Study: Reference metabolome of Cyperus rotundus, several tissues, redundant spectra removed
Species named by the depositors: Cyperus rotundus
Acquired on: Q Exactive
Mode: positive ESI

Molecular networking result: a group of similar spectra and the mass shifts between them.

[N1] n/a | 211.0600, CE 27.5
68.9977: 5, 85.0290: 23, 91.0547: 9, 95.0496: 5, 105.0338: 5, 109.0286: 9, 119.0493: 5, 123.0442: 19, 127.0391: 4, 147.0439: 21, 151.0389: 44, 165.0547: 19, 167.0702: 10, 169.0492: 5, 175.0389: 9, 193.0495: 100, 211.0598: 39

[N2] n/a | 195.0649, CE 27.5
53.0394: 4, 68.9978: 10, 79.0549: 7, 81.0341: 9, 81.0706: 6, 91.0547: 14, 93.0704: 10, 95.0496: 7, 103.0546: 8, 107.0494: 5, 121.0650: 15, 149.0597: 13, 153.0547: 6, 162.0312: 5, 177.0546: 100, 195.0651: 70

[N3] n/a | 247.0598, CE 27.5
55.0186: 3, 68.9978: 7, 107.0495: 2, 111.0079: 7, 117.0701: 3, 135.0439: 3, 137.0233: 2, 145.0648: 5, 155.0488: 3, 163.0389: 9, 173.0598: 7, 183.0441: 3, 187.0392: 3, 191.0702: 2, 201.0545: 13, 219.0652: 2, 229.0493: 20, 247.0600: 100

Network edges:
N1 = N2 +O (15.9951)
N3 = N1 +C3 (35.9998)

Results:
N1: Level 3: C10H10O5 | [M+H]+ | 2,4-diacetylphloroglucinol or isomer | CC(=O)c1c(O)cc(O)c(C(C)=O)c1O
N2: Likely formula C10H10O4 ([M+H]+, ion C10H11O4+).
N3: Likely formula C13H10O5 ([M+H]+, ion C13H11O5+).
